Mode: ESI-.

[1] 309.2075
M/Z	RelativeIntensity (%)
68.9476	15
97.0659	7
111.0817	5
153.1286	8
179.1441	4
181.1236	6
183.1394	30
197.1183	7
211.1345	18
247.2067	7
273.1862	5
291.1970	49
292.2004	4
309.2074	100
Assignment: The ion is C18H29O4-. CE 27.5.
Peak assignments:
- 309.2074 = C18H29O4- (precursor)
- 291.1970 = C18H27O3- (H2O lost)
- 273.1862 = C18H25O2- (2 H2O lost)
- 247.2067 = C17H27O- (CH2O3 lost)
- 211.1345 = C12H19O3- (C6H10O lost)
- 197.1183 = C11H17O3-
- 183.1394 = C11H19O2-
- 181.1236 = C11H17O2-
- 179.1441 = C12H19O-
- 153.1286 = C10H17O-
- 111.0817 = C7H11O-
- 97.0659 = C6H9O-

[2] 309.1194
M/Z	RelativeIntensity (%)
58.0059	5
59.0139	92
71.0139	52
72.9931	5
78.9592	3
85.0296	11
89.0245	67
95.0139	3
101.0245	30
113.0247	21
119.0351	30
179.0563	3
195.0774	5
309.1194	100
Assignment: C12H21O9-; most likely C12H22O9 as [M-H]-. No structure assigned. CE 27.5.
Peak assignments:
- 309.1194 = C12H21O9- (precursor)
- 119.0351 = C4H7O4-
- 113.0247 = C5H5O3-
- 101.0245 = C4H5O3-
- 89.0245 = C3H5O3-
- 85.0296 = C4H5O2-
- 72.9931 = C2HO3-
- 71.0139 = C3H3O2-
- 59.0139 = C2H3O2-

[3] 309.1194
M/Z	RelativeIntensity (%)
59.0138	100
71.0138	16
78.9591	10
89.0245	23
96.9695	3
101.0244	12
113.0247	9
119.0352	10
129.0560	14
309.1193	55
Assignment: The ion is C12H21O9-. CE 27.5.
Peak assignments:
- 309.1193 = C12H21O9- (precursor)
- 129.0560 = C6H9O3-
- 119.0352 = C4H7O4-
- 113.0247 = C5H5O3-
- 101.0244 = C4H5O3-
- 89.0245 = C3H5O3-
- 71.0138 = C3H3O2-
- 59.0138 = C2H3O2-

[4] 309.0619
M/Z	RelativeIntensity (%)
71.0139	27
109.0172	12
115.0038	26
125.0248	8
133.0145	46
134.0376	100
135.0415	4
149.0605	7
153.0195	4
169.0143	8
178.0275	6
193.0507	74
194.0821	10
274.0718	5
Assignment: Level 3: C14H14O8 | [M-H]- | feruloyl malate or isomer | COc1cc(C=CC(=O)OC(CC(=O)O)C(=O)O)ccc1O. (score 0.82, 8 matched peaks). CE 27.5.
Peak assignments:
- 193.0507 = C10H9O4-
- 149.0605 = C9H9O2-
- 134.0376 = C8H6O2-•
- 133.0145 = C4H5O5-
- 115.0038 = C4H3O4-
- 71.0139 = C3H3O2-

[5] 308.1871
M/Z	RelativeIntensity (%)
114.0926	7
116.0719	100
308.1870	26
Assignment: C17H26NO4-; most likely C17H27NO4 as [M-H]-. No structure assigned. CE 27.5.
Peak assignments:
- 308.1870 = C17H26NO4- (precursor)
- 116.0719 = C5H10NO2-
- 114.0926 = C6H12NO-
Possible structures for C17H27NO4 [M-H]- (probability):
- 16% CCC=CCC1C(=O)CCC1CC(=O)NC(C(=O)O)C(C)C (in silico)
- 84% not listed

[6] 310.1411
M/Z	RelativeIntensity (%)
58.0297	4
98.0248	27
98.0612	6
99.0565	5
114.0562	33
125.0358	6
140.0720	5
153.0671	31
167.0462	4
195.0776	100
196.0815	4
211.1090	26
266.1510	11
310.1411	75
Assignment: The ion is C14H20N3O5-. Likely class: Polypeptides. CE 27.5.
Peak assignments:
- 310.1411 = C14H20N3O5- (precursor)
- 266.1510 = C13H20N3O3- (CO2 lost)
- 211.1090 = C10H15N2O3- (C4H5NO2 lost)
- 195.0776 = C9H11N2O3-
- 167.0462 = C7H7N2O3-
- 153.0671 = C7H9N2O2-
- 140.0720 = C7H10NO2-
- 125.0358 = C5H5N2O2-
- 114.0562 = C5H8NO2-
- 99.0565 = C4H7N2O-
- 98.0612 = C5H8NO-
- 98.0248 = C4H4NO2-
- 58.0297 = C2H4NO-

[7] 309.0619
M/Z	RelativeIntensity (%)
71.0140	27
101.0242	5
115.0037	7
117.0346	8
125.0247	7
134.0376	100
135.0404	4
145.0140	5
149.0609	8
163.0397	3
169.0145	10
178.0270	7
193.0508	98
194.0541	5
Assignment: Tentative: feruloyl malate (C14H14O8, [M-H]-), COc1cc(C=CC(=O)OC(CC(=O)O)C(=O)O)ccc1O, or a close isomer. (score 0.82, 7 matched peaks). CE 27.5.
Peak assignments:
- 193.0508 = C10H9O4-
- 149.0609 = C9H9O2-
- 134.0376 = C8H6O2-•
- 117.0346 = C8H5O-
- 115.0037 = C4H3O4-
- 71.0140 = C3H3O2-

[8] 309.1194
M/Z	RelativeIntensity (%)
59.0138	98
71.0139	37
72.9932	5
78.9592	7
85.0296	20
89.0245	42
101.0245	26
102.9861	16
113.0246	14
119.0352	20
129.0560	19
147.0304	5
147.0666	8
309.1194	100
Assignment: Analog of Trehalose (OCC1OC(OC2OC(CO)C(O)C(O)C2O)C(O)C(O)C1O); mass difference -31.9898, -O2. Ion C12H21O9-, neutral C12H22O9. Most simply two oxygens fewer, position undetermined. The formula is firmer than the structure. CE 27.5.
Peak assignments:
- 309.1194 = C12H21O9- (precursor)
- 147.0666 = C6H11O4-
- 129.0560 = C6H9O3-
- 119.0352 = C4H7O4-
- 113.0246 = C5H5O3-
- 101.0245 = C4H5O3-
- 89.0245 = C3H5O3-
- 85.0296 = C4H5O2-
- 72.9932 = C2HO3-
- 71.0139 = C3H3O2-
- 59.0138 = C2H3O2-

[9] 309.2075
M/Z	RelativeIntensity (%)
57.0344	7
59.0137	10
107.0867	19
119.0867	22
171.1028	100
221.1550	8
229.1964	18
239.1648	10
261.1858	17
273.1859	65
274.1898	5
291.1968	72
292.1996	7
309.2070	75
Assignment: Level 3: related to the [M-H]- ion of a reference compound, CCC1C(=CCC(O)CCCCCCCC(=O)O)C(=O)CC1O, with -O (-15.9949 Da). Formula C18H30O4, [M-H]-. The link is tentative. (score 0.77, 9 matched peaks). CE 27.5.
Peak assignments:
- 309.2070 = C18H29O4- (precursor)
- 291.1968 = C18H27O3- (H2O lost)
- 273.1859 = C18H25O2- (2 H2O lost)
- 229.1964 = C17H25- (CH4O4 lost)
- 171.1028 = C9H15O3-
- 119.0867 = C9H11-
- 107.0867 = C8H11-

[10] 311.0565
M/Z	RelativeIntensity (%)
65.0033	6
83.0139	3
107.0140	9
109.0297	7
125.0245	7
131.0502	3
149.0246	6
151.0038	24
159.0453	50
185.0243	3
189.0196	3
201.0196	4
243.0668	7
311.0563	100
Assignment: The ion is C17H11O6-. CE 27.5.
Peak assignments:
- 311.0563 = C17H11O6- (precursor)
- 159.0453 = C10H7O2-
- 149.0246 = C8H5O3-
- 131.0502 = C9H7O-
- 125.0245 = C6H5O3-
- 109.0297 = C6H5O2-
- 83.0139 = C4H3O2-
- 65.0033 = C4HO-

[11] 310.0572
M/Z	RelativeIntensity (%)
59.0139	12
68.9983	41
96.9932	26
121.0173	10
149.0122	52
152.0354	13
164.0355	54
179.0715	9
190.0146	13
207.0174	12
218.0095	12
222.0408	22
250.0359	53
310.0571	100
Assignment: The ion is C13H12NO8-. CE 27.5.
Peak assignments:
- 310.0571 = C13H12NO8- (precursor)
- 250.0359 = C11H8NO6- (C2H4O2 lost)
- 222.0408 = C10H8NO5- (C3H4O3 lost)
- 207.0174 = C9H5NO5-•
- 179.0715 = C10H11O3-
- 164.0355 = C8H6NO3-
- 152.0354 = C7H6NO3-
- 96.9932 = C4HO3-
- 68.9983 = C3HO2-
- 59.0139 = C2H3O2-

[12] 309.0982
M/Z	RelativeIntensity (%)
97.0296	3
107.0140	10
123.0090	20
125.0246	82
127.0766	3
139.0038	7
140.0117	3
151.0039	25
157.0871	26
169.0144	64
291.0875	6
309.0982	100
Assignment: The ion is C15H17O7-. Likely class: Benzene and substituted derivatives. CE 27.5.
Peak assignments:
- 309.0982 = C15H17O7- (precursor)
- 291.0875 = C15H15O6- (H2O lost)
- 169.0144 = C7H5O5-
- 157.0871 = C8H13O3-
- 125.0246 = C6H5O3-

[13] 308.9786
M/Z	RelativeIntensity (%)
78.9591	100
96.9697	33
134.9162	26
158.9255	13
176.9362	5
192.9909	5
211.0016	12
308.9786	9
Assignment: C5H11O11P2-; most likely C5H12O11P2 as [M-H]-. No structure assigned. CE 27.5.
Peak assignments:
- 308.9786 = C5H11O11P2- (precursor)
- 211.0016 = C5H8O7P- (H3PO4 lost)
- 176.9362 = H3O7P2-
- 96.9697 = H2O4P-
- 78.9591 = O3P-
Possible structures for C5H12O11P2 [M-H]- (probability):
- 46% Ribose 1,5-bisphosphate, O=P(O)(O)OCC1OC(OP(=O)(O)O)C(O)C1O
- 3% Ribulose 1,5-bisphosphate, O=C(COP(=O)(O)O)C(O)C(O)COP(=O)(O)O
- 51% not listed

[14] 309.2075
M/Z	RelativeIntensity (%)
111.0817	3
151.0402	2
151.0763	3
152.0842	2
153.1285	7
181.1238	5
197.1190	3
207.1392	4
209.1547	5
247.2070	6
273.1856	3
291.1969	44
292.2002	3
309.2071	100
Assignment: The ion is C18H29O4-. CE 27.5.
Peak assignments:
- 309.2071 = C18H29O4- (precursor)
- 291.1969 = C18H27O3- (H2O lost)
- 273.1856 = C18H25O2- (2 H2O lost)
- 247.2070 = C17H27O- (CH2O3 lost)
- 209.1547 = C13H21O2-
- 207.1392 = C13H19O2-
- 197.1190 = C11H17O3-
- 181.1238 = C11H17O2-
- 153.1285 = C10H17O-
- 151.0763 = C9H11O2-
- 151.0402 = C8H7O3-
- 111.0817 = C7H11O-

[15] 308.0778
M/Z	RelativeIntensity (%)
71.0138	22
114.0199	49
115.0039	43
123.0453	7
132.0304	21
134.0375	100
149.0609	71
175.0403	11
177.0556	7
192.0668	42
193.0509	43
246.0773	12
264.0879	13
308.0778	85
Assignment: C14H14NO7-; most likely C14H15NO7 as [M-H]-. No structure assigned. Likely class: Carboxylic acids and derivatives. CE 27.5.
Peak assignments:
- 308.0778 = C14H14NO7- (precursor)
- 264.0879 = C13H14NO5- (CO2 lost)
- 246.0773 = C13H12NO4- (CH2O3 lost)
- 193.0509 = C10H9O4-
- 192.0668 = C10H10NO3-
- 177.0556 = C10H9O3-
- 175.0403 = C10H7O3-
- 149.0609 = C9H9O2-
- 134.0375 = C8H6O2-•
- 132.0304 = C4H6NO4-
- 123.0453 = C7H7O2-
- 115.0039 = C4H3O4-
- 114.0199 = C4H4NO3-
- 71.0138 = C3H3O2-
Possible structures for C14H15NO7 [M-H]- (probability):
- 13% COc1ccc(C=CC(=O)NC(CC(=O)O)C(=O)O)c(O)c1 (in silico)
- 5% Feruloylaspartic acid, COc1cc(C=CC(=O)NC(CC(=O)O)C(=O)O)ccc1O
- 82% not listed

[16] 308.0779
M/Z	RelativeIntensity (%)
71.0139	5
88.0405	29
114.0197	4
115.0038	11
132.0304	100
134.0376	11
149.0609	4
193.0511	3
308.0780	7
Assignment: C14H14NO7-; most likely C14H15NO7 as [M-H]-. No structure assigned. CE 27.5.
Peak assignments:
- 308.0780 = C14H14NO7- (precursor)
- 149.0609 = C9H9O2-
- 132.0304 = C4H6NO4-
- 115.0038 = C4H3O4-
- 114.0197 = C4H4NO3-
- 88.0405 = C3H6NO2-
- 71.0139 = C3H3O2-
Possible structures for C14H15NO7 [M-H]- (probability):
- 34% Feruloylaspartic acid, COc1cc(C=CC(=O)NC(CC(=O)O)C(=O)O)ccc1O
- 66% not listed

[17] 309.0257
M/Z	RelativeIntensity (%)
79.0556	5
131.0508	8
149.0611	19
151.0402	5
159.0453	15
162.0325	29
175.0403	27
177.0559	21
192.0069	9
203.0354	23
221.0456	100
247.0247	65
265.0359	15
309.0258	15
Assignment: C13H9O9-; most likely C13H10O9 as [M-H]-. No structure assigned. CE 27.5.
Peak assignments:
- 309.0258 = C13H9O9- (precursor)
- 265.0359 = C12H9O7- (CO2 lost)
- 247.0247 = C12H7O6- (CH2O3 lost)
- 221.0456 = C11H9O5- (C2O4 lost)
- 203.0354 = C11H7O4-
- 177.0559 = C10H9O3-
- 175.0403 = C10H7O3-
- 162.0325 = C9H6O3-•
- 159.0453 = C10H7O2-
- 131.0508 = C9H7O-

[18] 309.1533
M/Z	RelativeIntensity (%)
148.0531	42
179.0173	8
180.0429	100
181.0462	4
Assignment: No annotation. CE 27.5.

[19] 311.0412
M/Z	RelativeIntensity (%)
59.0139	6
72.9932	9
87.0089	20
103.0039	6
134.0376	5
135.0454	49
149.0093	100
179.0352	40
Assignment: [M-H]- of caftaric acid (C13H12O9); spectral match. O=C(C=Cc1ccc(O)c(O)c1)OC(C(=O)O)C(O)C(=O)O. CE 27.5.
Peak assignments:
- 179.0352 = C9H7O4- caffeate
- 149.0093 = C4H5O6- (piece *OC(C(=O)O)C(O)C(=O)O)
- 135.0454 = C8H7O2- (piece *C=Cc1ccc(O)c(O)c1)
- 103.0039 = C3H3O4-
- 87.0089 = C3H3O3-
- 72.9932 = C2HO3-
- 59.0139 = C2H3O2- acetate or sugar cross-ring ion

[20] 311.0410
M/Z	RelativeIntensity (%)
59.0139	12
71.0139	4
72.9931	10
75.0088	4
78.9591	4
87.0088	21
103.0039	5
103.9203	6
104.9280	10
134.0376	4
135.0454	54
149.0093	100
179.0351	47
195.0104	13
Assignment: Tentative: caftaric acid (C13H12O9, [M-H]-), O=C(C=Cc1ccc(O)c(O)c1)OC(C(=O)O)C(O)C(=O)O, or a close isomer. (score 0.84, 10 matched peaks). CE 27.5.
Peak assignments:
- 179.0351 = C9H7O4-
- 149.0093 = C4H5O6-
- 135.0454 = C8H7O2-
- 103.0039 = C3H3O4-
- 87.0088 = C3H3O3-
- 72.9931 = C2HO3-
- 59.0139 = C2H3O2-

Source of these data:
Source given for the study: Persicaria chinensis
Acquired on: Q Exactive
Study: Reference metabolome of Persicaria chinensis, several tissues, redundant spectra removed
